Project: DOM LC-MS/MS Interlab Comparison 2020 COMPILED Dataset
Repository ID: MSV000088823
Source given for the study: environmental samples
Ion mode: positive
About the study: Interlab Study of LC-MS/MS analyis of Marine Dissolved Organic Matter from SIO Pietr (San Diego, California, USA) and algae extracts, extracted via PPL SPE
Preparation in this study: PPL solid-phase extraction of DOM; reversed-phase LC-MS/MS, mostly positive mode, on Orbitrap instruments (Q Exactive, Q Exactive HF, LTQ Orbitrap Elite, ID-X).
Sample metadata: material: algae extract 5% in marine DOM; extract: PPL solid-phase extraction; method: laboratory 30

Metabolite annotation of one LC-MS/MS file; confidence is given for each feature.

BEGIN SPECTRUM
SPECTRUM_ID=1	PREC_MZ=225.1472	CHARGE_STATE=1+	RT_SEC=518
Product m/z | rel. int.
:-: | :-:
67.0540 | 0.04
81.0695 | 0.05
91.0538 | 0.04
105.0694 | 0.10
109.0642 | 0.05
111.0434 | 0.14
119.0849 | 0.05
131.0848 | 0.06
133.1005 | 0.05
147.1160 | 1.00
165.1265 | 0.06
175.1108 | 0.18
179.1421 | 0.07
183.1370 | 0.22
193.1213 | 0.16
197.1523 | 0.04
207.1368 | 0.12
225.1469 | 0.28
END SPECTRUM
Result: Ion formula C13H21O3+; adduct and structure open. Estimated probability 1.00.
Peaks:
67.0540: C5H7+
81.0695: C6H9+
91.0538: C7H7+
105.0694: C8H9+
109.0642: C7H9O+
111.0434: C6H7O2+
119.0849: C9H11+
131.0848: C10H11+
133.1005: C10H13+
147.1160: C11H15+
165.1265: C11H17O+
175.1108: C12H15O+
179.1421: C12H19O+
183.1370: C11H19O2+
193.1213: C12H17O2+
207.1368: C13H19O2+
225.1469: C13H21O3+ (precursor)

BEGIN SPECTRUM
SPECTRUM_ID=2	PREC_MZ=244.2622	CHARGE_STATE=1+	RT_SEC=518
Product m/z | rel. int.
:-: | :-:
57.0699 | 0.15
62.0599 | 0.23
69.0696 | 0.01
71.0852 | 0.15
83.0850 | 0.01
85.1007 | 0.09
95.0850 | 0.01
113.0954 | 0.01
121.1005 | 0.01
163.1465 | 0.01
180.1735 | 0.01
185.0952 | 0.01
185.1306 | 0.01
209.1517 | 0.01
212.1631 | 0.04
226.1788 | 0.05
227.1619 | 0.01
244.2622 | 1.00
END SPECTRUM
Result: C15H34NO+; most likely C15H33NO as [M+H]+. No structure assigned. Estimated probability 0.96.
Possible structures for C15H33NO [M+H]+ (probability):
2-(tridecan-2-ylamino)ethanol, CCCCCCCCCCCC(C)NCCO: 15%
something else: 85%
Peaks:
57.0699: C4H9+
62.0599: C2H8NO+
71.0852: C5H11+
85.1007: C6H13+
244.2622: C15H34NO+ (precursor)

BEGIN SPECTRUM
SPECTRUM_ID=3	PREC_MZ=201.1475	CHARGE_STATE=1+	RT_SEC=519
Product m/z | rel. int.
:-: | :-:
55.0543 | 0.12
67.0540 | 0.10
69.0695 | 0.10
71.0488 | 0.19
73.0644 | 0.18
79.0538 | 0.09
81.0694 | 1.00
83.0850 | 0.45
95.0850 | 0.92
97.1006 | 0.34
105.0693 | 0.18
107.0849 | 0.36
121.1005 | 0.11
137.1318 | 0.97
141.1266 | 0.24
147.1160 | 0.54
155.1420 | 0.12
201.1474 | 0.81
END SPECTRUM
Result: Level 3: related to the [M+H-H2O]+ ion of Brassylic acid, O=C(O)CCCCCCCCCCCC(=O)O, with -C2H2 (-26.0157 Da). Ion formula C11H21O3+. The link is tentative.
Peaks:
55.0543: C4H7+
67.0540: C5H7+
69.0695: C5H9+
71.0488: C4H7O+
73.0644: C4H9O+
79.0538: C6H7+
81.0694: C6H9+
83.0850: C6H11+
95.0850: C7H11+
97.1006: C7H13+
105.0693: C8H9+
107.0849: C8H11+
121.1005: C9H13+
137.1318: C10H17+
147.1160: C11H15+
155.1420: C10H19O+
201.1474: C11H21O3+ (precursor)

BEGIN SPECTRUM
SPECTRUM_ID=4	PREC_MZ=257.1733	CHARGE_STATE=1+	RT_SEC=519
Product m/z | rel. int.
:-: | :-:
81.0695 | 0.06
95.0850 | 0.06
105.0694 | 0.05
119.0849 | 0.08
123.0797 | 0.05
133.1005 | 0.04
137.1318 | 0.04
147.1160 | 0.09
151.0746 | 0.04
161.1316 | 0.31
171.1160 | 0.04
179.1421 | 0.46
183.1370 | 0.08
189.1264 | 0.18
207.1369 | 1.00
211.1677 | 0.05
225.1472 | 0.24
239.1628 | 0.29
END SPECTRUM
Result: Ion formula C14H25O4+; adduct and structure open. Estimated probability 1.00.
Peaks:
81.0695: C6H9+
95.0850: C7H11+
105.0694: C8H9+
119.0849: C9H11+
123.0797: C8H11O+
133.1005: C10H13+
147.1160: C11H15+
161.1316: C12H17+
179.1421: C12H19O+
183.1370: C11H19O2+
189.1264: C13H17O+
207.1369: C13H19O2+
211.1677: C13H23O2+
225.1472: C13H21O3+
239.1628: C14H23O3+

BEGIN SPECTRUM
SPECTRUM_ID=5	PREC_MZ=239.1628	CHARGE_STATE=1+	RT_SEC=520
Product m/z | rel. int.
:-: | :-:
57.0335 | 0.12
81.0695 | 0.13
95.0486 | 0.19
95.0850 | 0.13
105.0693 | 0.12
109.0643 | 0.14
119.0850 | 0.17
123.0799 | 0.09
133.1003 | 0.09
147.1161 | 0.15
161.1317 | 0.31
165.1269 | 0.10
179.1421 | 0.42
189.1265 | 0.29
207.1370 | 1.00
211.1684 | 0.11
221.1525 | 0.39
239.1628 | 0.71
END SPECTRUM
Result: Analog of Methyl jasmonate (CCC=CCC1C(=O)CCC1CC(=O)OC); mass difference +14.0157, +CH2. That gives C14H22O3 ([M+H]+). Reads as one more CH2 (methylated form or homolog). The formula is firmer than the structure. Possibly an in-source product of 4.
Peaks:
57.0335: C3H5O+
81.0695: C6H9+
95.0486: C6H7O+
95.0850: C7H11+
105.0693: C8H9+
109.0643: C7H9O+
119.0850: C9H11+
123.0799: C8H11O+
133.1003: C10H13+
147.1161: C11H15+
161.1317: C12H17+
165.1269: C11H17O+
179.1421: C12H19O+
189.1265: C13H17O+
207.1370: C13H19O2+
221.1525: C14H21O2+
239.1628: C14H23O3+ (precursor)

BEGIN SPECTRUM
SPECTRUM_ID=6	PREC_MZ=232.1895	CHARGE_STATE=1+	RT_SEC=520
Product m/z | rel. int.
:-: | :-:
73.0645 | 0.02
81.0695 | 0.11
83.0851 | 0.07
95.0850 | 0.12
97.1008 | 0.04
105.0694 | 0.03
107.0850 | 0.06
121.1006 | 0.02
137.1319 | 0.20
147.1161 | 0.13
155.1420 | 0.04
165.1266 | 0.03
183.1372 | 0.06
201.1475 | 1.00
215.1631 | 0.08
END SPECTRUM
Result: Ion formula C12H26NO3+; adduct and structure open. Class: Fatty Acyls. Estimated probability 1.00.
Peaks:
81.0695: C6H9+
83.0851: C6H11+
95.0850: C7H11+
97.1008: C7H13+
107.0850: C8H11+
137.1319: C10H17+
147.1161: C11H15+
183.1372: C11H19O2+
201.1475: C11H21O3+
215.1631: C12H23O3+

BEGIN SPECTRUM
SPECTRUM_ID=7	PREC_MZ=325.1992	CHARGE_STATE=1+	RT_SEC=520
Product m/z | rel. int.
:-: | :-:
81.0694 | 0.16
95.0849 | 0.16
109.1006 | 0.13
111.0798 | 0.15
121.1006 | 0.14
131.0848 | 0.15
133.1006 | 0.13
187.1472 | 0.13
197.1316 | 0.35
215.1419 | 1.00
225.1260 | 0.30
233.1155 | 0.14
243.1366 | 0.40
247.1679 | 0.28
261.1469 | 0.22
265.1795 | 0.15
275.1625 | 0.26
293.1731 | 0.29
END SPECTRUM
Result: Ion formula C18H29O5+; adduct and structure open. Estimated probability 0.99.
Peaks:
81.0694: C6H9+
95.0849: C7H11+
109.1006: C8H13+
111.0798: C7H11O+
121.1006: C9H13+
131.0848: C10H11+
133.1006: C10H13+
187.1472: C14H19+
197.1316: C15H17+
215.1419: C15H19O+
225.1260: C16H17O+
243.1366: C16H19O2+
247.1679: C16H23O2+
261.1469: C16H21O3+
275.1625: C17H23O3+
293.1731: C17H25O4+

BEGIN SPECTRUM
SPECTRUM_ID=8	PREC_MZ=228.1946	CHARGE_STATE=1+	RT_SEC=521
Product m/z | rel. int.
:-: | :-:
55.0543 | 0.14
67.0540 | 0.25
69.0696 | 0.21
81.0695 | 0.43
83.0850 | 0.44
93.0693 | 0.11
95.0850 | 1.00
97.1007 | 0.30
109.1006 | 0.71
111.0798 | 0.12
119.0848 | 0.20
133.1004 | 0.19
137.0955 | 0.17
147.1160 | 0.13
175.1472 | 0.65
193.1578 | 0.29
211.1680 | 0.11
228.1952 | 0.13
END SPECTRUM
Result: Ion formula C13H26NO2+; adduct and structure open. Class: Fatty Acyls. Estimated probability 1.00.
Peaks:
55.0543: C4H7+
67.0540: C5H7+
69.0696: C5H9+
81.0695: C6H9+
83.0850: C6H11+
93.0693: C7H9+
95.0850: C7H11+
97.1007: C7H13+
109.1006: C8H13+
111.0798: C7H11O+
119.0848: C9H11+
133.1004: C10H13+
147.1160: C11H15+
175.1472: C13H19+
193.1578: C13H21O+
211.1680: C13H23O2+
228.1952: C13H26NO2+ (precursor)

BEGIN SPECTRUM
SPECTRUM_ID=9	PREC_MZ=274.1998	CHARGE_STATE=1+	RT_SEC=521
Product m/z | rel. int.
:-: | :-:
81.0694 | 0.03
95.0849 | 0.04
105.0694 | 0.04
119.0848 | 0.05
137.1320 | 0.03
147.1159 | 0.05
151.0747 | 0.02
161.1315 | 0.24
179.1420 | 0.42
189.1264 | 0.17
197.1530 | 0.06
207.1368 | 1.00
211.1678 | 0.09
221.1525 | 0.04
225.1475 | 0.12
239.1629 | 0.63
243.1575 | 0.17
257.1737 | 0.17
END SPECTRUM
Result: Ion formula C14H28NO4+; adduct and structure open. Estimated probability 1.00.
Peaks:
119.0848: C9H11+
147.1159: C11H15+
161.1315: C12H17+
179.1420: C12H19O+
189.1264: C13H17O+
197.1530: C12H21O2+
207.1368: C13H19O2+
211.1678: C13H23O2+
221.1525: C14H21O2+
225.1475: C13H21O3+
239.1629: C14H23O3+
243.1575: C13H23O4+
257.1737: C14H25O4+

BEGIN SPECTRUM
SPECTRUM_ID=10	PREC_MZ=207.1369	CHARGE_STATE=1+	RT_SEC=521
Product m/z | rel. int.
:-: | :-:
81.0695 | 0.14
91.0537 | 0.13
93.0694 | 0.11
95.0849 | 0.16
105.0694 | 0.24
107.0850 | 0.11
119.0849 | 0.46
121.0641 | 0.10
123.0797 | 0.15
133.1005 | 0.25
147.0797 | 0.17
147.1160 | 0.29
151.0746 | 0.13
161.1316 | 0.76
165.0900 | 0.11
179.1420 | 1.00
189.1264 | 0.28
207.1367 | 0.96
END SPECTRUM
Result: Ion formula C13H19O2+; adduct and structure open. Estimated probability 1.00.
Peaks:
81.0695: C6H9+
91.0537: C7H7+
93.0694: C7H9+
95.0849: C7H11+
105.0694: C8H9+
107.0850: C8H11+
119.0849: C9H11+
121.0641: C8H9O+
123.0797: C8H11O+
133.1005: C10H13+
147.0797: C10H11O+
147.1160: C11H15+
151.0746: C9H11O2+
161.1316: C12H17+
165.0900: C10H13O2+
179.1420: C12H19O+
189.1264: C13H17O+
207.1367: C13H19O2+ (precursor)

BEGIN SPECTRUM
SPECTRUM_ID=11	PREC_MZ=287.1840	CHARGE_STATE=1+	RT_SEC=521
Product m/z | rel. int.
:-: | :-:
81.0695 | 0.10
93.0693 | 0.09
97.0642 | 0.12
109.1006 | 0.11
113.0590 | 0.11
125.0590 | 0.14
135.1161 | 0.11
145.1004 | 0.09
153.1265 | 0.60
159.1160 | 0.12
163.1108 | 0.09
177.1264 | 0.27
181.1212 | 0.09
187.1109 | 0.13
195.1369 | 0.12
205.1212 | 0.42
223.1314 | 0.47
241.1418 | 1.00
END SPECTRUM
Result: C15H27O5+; most likely C15H26O5 as [M+H]+. No structure assigned. Estimated probability 0.99.
Peaks:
81.0695: C6H9+
93.0693: C7H9+
97.0642: C6H9O+
109.1006: C8H13+
113.0590: C6H9O2+
125.0590: C7H9O2+
135.1161: C10H15+
145.1004: C11H13+
153.1265: C10H17O+
159.1160: C12H15+
177.1264: C12H17O+
181.1212: C11H17O2+
187.1109: C13H15O+
195.1369: C12H19O2+
205.1212: C13H17O2+
223.1314: C13H19O3+
241.1418: C13H21O4+

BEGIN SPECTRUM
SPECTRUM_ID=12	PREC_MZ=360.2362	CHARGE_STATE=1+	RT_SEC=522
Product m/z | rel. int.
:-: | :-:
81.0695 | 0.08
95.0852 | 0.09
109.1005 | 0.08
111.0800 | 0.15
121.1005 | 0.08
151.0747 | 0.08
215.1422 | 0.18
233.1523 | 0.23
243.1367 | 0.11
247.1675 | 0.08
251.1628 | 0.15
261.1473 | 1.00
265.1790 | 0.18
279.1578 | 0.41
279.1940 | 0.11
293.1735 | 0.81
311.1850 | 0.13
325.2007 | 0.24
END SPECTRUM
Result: C18H34NO6+; most likely C18H30O6 as [M+NH4]+. No structure assigned. Estimated probability 0.97.
Peaks:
81.0695: C6H9+
95.0852: C7H11+
109.1005: C8H13+
111.0800: C7H11O+
121.1005: C9H13+
151.0747: C9H11O2+
215.1422: C15H19O+
233.1523: C15H21O2+
243.1367: C16H19O2+
247.1675: C16H23O2+
251.1628: C15H23O3+
261.1473: C16H21O3+
265.1790: C16H25O3+
279.1578: C16H23O4+
279.1940: C17H27O3+
293.1735: C17H25O4+

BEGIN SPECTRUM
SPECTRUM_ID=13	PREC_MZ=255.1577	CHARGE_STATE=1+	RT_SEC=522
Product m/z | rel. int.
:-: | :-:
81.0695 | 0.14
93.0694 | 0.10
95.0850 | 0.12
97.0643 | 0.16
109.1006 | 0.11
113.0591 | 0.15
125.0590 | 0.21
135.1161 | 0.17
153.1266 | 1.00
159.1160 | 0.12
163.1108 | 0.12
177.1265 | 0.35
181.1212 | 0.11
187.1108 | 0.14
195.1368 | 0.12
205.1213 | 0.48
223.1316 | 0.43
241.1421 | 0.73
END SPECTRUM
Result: Ion formula C14H23O4+; adduct and structure open. Estimated probability 1.00.
Peaks:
81.0695: C6H9+
93.0694: C7H9+
95.0850: C7H11+
97.0643: C6H9O+
109.1006: C8H13+
113.0591: C6H9O2+
125.0590: C7H9O2+
135.1161: C10H15+
153.1266: C10H17O+
159.1160: C12H15+
163.1108: C11H15O+
177.1265: C12H17O+
181.1212: C11H17O2+
187.1108: C13H15O+
195.1368: C12H19O2+
205.1213: C13H17O2+
223.1316: C13H19O3+
241.1421: C13H21O4+

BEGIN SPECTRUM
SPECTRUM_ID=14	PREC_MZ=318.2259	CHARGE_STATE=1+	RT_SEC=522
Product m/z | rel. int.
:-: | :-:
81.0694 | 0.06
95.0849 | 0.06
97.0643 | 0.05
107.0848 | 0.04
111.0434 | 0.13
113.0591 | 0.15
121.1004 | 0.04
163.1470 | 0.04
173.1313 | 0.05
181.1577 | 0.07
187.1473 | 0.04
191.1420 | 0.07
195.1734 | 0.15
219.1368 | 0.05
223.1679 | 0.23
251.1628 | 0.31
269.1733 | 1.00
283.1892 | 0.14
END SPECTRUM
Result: Ion formula C16H32NO5+; adduct and structure open. Estimated probability 1.00.
Peaks:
81.0694: C6H9+
95.0849: C7H11+
97.0643: C6H9O+
107.0848: C8H11+
111.0434: C6H7O2+
113.0591: C6H9O2+
121.1004: C9H13+
163.1470: C12H19+
173.1313: C13H17+
181.1577: C12H21O+
187.1473: C14H19+
191.1420: C13H19O+
195.1734: C13H23O+
219.1368: C14H19O2+
223.1679: C14H23O2+
251.1628: C15H23O3+
269.1733: C15H25O4+
283.1892: C16H27O4+

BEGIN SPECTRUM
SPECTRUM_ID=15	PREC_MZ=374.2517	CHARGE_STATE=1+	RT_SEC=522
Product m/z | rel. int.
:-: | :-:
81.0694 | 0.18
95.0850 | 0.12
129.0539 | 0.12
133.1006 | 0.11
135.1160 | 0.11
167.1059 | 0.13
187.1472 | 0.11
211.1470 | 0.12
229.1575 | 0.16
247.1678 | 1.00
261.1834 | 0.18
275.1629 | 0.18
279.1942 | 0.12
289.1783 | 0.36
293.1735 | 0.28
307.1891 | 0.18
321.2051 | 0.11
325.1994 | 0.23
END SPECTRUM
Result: C19H36NO6+; most likely C19H32O6 as [M+NH4]+. No structure assigned. Estimated probability 0.99.
Peaks:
81.0694: C6H9+
95.0850: C7H11+
129.0539: C6H9O3+
133.1006: C10H13+
135.1160: C10H15+
167.1059: C10H15O2+
187.1472: C14H19+
211.1470: C16H19+
229.1575: C16H21O+
247.1678: C16H23O2+
261.1834: C17H25O2+
275.1629: C17H23O3+
279.1942: C17H27O3+
289.1783: C18H25O3+
293.1735: C17H25O4+
307.1891: C18H27O4+
321.2051: C19H29O4+
325.1994: C18H29O5+

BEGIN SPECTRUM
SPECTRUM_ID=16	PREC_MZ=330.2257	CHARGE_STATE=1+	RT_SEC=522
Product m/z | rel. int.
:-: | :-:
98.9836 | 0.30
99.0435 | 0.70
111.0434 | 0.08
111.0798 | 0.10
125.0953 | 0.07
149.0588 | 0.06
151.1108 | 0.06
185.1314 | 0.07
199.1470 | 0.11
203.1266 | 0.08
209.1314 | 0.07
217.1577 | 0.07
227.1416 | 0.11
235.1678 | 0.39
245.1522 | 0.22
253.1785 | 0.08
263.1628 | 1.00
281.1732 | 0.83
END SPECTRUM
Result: C17H32NO5+; most likely C17H28O5 as [M+NH4]+. No structure assigned. Estimated probability 0.98.
Peaks:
99.0435: C5H7O2+
111.0434: C6H7O2+
111.0798: C7H11O+
125.0953: C8H13O+
149.0588: C9H9O2+
151.1108: C10H15O+
185.1314: C14H17+
199.1470: C15H19+
203.1266: C10H19O4+
217.1577: C15H21O+
227.1416: C16H19O+
235.1678: C15H23O2+
245.1522: C16H21O2+
253.1785: C15H25O3+
263.1628: C16H23O3+
281.1732: C16H25O4+

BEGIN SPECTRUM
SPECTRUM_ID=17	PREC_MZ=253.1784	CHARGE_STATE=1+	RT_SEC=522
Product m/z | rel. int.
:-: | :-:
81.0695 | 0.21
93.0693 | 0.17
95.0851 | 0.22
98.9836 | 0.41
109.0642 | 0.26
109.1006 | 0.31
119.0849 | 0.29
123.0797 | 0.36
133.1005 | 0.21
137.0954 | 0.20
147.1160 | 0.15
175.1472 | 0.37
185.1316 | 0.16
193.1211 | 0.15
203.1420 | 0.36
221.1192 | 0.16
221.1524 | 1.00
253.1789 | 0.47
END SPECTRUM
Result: Ion formula C15H25O3+; adduct and structure open. Estimated probability 1.00.
Peaks:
81.0695: C6H9+
93.0693: C7H9+
95.0851: C7H11+
109.0642: C7H9O+
109.1006: C8H13+
119.0849: C9H11+
123.0797: C8H11O+
133.1005: C10H13+
137.0954: C9H13O+
147.1160: C11H15+
175.1472: C13H19+
185.1316: C14H17+
193.1211: C12H17O2+
203.1420: C14H19O+
221.1524: C14H21O2+
253.1789: C15H25O3+ (precursor)

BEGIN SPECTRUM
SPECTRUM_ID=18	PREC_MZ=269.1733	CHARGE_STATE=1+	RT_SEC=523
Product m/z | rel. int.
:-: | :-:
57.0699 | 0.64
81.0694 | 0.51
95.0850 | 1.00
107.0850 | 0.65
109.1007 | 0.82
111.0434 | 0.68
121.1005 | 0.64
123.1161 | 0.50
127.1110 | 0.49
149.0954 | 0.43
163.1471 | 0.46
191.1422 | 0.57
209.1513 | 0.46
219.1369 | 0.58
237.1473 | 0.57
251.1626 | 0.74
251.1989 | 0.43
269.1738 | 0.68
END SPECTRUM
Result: Ion formula C15H25O4+; adduct and structure open. Estimated probability 1.00.
Peaks:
57.0699: C4H9+
81.0694: C6H9+
95.0850: C7H11+
107.0850: C8H11+
109.1007: C8H13+
111.0434: C6H7O2+
121.1005: C9H13+
123.1161: C9H15+
127.1110: C8H15O+
149.0954: C10H13O+
163.1471: C12H19+
191.1422: C13H19O+
219.1369: C14H19O2+
237.1473: C14H21O3+
251.1626: C15H23O3+
269.1738: C15H25O4+ (precursor)

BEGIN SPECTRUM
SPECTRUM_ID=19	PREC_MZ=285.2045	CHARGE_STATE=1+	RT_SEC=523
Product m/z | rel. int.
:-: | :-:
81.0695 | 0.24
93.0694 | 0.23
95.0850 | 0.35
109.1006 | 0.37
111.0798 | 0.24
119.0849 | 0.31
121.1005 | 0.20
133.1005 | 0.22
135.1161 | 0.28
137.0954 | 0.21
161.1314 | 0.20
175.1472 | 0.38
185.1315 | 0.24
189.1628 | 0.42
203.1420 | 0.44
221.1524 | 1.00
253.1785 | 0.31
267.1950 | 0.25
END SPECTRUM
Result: C16H29O4+; most likely C16H28O4 as [M+H]+. No structure assigned. Estimated probability 0.81.
Possible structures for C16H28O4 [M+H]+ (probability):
dimethyl tetradec-2-enedioate, COC(=O)C=CCCCCCCCCCCC(=O)OC: 7%
something else: 93%
Peaks:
81.0695: C6H9+
93.0694: C7H9+
95.0850: C7H11+
109.1006: C8H13+
111.0798: C7H11O+
119.0849: C9H11+
121.1005: C9H13+
133.1005: C10H13+
135.1161: C10H15+
137.0954: C9H13O+
175.1472: C13H19+
185.1315: C14H17+
189.1628: C14H21+
203.1420: C14H19O+
221.1524: C14H21O2+
253.1785: C15H25O3+
267.1950: C16H27O3+

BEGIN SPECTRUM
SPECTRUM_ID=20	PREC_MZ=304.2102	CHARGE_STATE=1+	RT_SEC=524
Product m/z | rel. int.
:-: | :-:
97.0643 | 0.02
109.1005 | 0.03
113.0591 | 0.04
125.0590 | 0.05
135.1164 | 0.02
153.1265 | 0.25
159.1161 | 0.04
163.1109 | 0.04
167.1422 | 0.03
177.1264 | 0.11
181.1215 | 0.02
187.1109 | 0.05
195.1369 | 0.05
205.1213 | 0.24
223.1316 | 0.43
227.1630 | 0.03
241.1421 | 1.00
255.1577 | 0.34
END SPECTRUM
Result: Ion formula C15H30NO5+; adduct and structure open. Estimated probability 1.00.
Peaks:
125.0590: C7H9O2+
153.1265: C10H17O+
177.1264: C12H17O+
187.1109: C13H15O+
195.1369: C12H19O2+
205.1213: C13H17O2+
223.1316: C13H19O3+
241.1421: C13H21O4+
255.1577: C14H23O4+

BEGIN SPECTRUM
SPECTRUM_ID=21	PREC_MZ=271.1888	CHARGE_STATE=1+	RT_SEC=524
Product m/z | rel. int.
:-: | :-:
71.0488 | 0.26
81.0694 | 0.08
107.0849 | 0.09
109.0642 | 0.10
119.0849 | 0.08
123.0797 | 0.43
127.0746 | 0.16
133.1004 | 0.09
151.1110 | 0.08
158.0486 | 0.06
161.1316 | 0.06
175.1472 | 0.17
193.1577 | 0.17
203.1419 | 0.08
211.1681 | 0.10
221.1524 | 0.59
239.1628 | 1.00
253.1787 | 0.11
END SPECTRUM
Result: C15H27O4+; most likely C15H26O4 as [M+H]+. No structure assigned. Estimated probability 0.95.
Peaks:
71.0488: C4H7O+
81.0694: C6H9+
107.0849: C8H11+
109.0642: C7H9O+
119.0849: C9H11+
123.0797: C8H11O+
127.0746: C7H11O2+
133.1004: C10H13+
151.1110: C10H15O+
161.1316: C12H17+
175.1472: C13H19+
193.1577: C13H21O+
203.1419: C14H19O+
211.1681: C13H23O2+
221.1524: C14H21O2+
239.1628: C14H23O3+
253.1787: C15H25O3+

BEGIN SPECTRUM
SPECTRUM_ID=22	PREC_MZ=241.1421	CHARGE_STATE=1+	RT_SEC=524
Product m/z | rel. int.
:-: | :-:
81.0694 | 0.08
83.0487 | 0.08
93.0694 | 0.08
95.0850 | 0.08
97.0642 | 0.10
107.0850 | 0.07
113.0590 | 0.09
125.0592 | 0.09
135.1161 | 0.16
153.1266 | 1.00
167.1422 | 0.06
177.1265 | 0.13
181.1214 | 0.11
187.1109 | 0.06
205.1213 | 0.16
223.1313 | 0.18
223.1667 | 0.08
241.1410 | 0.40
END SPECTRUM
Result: Ion formula C13H21O4+; adduct and structure open. Estimated probability 0.99. Possibly an in-source product of 20.
Peaks:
81.0694: C6H9+
83.0487: C5H7O+
93.0694: C7H9+
95.0850: C7H11+
97.0642: C6H9O+
107.0850: C8H11+
113.0590: C6H9O2+
125.0592: C7H9O2+
135.1161: C10H15+
153.1266: C10H17O+
167.1422: C11H19O+
177.1265: C12H17O+
181.1214: C11H17O2+
187.1109: C13H15O+
205.1213: C13H17O2+
223.1313: C13H19O3+
241.1410: C13H21O4+ (precursor)

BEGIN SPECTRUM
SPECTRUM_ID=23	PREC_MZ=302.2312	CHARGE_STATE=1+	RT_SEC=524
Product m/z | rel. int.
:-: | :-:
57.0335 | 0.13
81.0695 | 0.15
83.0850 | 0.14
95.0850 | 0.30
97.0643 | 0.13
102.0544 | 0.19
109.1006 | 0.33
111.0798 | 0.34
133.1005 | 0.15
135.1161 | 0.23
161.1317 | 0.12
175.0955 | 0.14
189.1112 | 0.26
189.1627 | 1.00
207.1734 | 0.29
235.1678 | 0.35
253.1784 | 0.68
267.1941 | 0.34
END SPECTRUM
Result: Ion formula C16H32NO4+; adduct and structure open. Estimated probability 1.00.
Peaks:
57.0335: C3H5O+
81.0695: C6H9+
83.0850: C6H11+
95.0850: C7H11+
97.0643: C6H9O+
109.1006: C8H13+
111.0798: C7H11O+
133.1005: C10H13+
135.1161: C10H15+
161.1317: C12H17+
175.0955: C8H15O4+
189.1112: C9H17O4+
189.1627: C14H21+
207.1734: C14H23O+
235.1678: C15H23O2+
253.1784: C15H25O3+
267.1941: C16H27O3+

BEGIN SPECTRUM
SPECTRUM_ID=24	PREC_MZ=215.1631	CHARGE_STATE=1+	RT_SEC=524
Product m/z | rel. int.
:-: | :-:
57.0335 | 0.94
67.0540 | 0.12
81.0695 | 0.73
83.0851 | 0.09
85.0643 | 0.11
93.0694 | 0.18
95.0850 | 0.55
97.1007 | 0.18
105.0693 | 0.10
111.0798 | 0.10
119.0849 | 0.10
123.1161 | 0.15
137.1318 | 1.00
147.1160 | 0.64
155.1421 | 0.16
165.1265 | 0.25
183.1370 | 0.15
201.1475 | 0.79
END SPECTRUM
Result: C12H23O3+; most likely C12H22O3 as [M+H]+. No structure assigned. Estimated probability 0.97.
Peaks:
57.0335: C3H5O+
67.0540: C5H7+
81.0695: C6H9+
83.0851: C6H11+
85.0643: C5H9O+
93.0694: C7H9+
95.0850: C7H11+
97.1007: C7H13+
105.0693: C8H9+
111.0798: C7H11O+
119.0849: C9H11+
123.1161: C9H15+
137.1318: C10H17+
147.1160: C11H15+
155.1421: C10H19O+
165.1265: C11H17O+
183.1370: C11H19O2+
201.1475: C11H21O3+

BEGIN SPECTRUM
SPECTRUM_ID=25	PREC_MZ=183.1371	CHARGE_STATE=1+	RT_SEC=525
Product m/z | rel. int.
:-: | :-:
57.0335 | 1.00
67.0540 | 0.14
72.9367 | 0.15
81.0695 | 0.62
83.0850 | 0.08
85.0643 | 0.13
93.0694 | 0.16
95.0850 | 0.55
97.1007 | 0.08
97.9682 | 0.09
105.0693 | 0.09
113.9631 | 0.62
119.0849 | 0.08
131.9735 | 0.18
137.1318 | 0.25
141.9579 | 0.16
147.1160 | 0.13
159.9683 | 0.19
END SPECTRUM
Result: Ion formula C11H19O2+; adduct and structure open. May be an in-source fragment. Estimated probability 1.00.
Peaks:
57.0335: C3H5O+
67.0540: C5H7+
81.0695: C6H9+
83.0850: C6H11+
85.0643: C5H9O+
93.0694: C7H9+
95.0850: C7H11+
97.1007: C7H13+
105.0693: C8H9+
119.0849: C9H11+
137.1318: C10H17+
147.1160: C11H15+

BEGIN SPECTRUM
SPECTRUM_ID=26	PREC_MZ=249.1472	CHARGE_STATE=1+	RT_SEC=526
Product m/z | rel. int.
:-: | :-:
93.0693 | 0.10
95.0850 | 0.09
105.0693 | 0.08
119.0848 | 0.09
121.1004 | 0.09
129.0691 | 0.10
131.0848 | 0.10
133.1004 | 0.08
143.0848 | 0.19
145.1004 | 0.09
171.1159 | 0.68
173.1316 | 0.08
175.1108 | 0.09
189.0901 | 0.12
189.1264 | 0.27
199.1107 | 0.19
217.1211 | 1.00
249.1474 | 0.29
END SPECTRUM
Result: C15H21O3+; most likely C15H20O3 as [M+H]+. No structure assigned. Estimated probability 0.71.
Peaks:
93.0693: C7H9+
95.0850: C7H11+
105.0693: C8H9+
119.0848: C9H11+
121.1004: C9H13+
129.0691: C10H9+
131.0848: C10H11+
133.1004: C10H13+
143.0848: C11H11+
145.1004: C11H13+
171.1159: C13H15+
173.1316: C13H17+
175.1108: C12H15O+
189.0901: C12H13O2+
189.1264: C13H17O+
199.1107: C14H15O+
217.1211: C14H17O2+
249.1474: C15H21O3+ (precursor)

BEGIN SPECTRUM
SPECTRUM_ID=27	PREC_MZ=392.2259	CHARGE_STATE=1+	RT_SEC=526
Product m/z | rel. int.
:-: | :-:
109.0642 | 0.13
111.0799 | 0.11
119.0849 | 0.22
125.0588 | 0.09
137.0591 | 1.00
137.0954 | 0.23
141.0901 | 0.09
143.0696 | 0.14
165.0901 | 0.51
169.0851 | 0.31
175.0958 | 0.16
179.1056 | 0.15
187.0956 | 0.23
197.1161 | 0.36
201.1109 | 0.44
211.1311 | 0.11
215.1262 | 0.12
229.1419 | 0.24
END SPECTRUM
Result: C18H34NO8+; most likely C18H30O8 as [M+NH4]+. No structure assigned. Estimated probability 0.87.
Peaks:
109.0642: C7H9O+
111.0799: C7H11O+
119.0849: C9H11+
125.0588: C7H9O2+
137.0591: C8H9O2+
137.0954: C9H13O+
141.0901: C8H13O2+
143.0696: C7H11O3+
165.0901: C10H13O2+
169.0851: C9H13O3+
175.0958: C8H15O4+
179.1056: C11H15O2+
187.0956: C9H15O4+
197.1161: C11H17O3+
201.1109: C10H17O4+
211.1311: C12H19O3+
215.1262: C11H19O4+
229.1419: C12H21O4+

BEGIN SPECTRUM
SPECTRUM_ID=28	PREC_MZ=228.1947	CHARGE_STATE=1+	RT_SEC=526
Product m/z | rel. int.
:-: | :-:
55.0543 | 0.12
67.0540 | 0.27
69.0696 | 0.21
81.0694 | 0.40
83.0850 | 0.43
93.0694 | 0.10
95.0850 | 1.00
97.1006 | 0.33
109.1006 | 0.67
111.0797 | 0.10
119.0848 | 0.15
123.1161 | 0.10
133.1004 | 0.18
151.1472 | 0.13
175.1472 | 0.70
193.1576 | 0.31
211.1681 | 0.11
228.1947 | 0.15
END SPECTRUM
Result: Ion formula C13H26NO2+; adduct and structure open. Class: Fatty Acyls. Estimated probability 1.00.
Peaks:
55.0543: C4H7+
67.0540: C5H7+
69.0696: C5H9+
81.0694: C6H9+
83.0850: C6H11+
93.0694: C7H9+
95.0850: C7H11+
97.1006: C7H13+
109.1006: C8H13+
111.0797: C7H11O+
119.0848: C9H11+
123.1161: C9H15+
133.1004: C10H13+
151.1472: C11H19+
175.1472: C13H19+
193.1576: C13H21O+
211.1681: C13H23O2+
228.1947: C13H26NO2+ (precursor)

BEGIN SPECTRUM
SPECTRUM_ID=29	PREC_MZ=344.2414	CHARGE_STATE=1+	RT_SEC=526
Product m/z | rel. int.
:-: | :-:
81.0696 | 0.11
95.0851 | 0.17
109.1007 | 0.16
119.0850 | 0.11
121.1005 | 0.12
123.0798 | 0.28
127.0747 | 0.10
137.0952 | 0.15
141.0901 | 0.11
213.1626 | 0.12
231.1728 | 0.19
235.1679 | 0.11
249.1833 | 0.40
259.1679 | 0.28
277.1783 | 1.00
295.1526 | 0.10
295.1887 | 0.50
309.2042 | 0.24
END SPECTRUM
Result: Ion formula C18H34NO5+; adduct and structure open. Estimated probability 1.00.
Peaks:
81.0696: C6H9+
95.0851: C7H11+
109.1007: C8H13+
119.0850: C9H11+
121.1005: C9H13+
123.0798: C8H11O+
127.0747: C7H11O2+
137.0952: C9H13O+
141.0901: C8H13O2+
213.1626: C16H21+
231.1728: C16H23O+
235.1679: C15H23O2+
249.1833: C16H25O2+
259.1679: C17H23O2+
277.1783: C17H25O3+
295.1887: C17H27O4+
309.2042: C18H29O4+
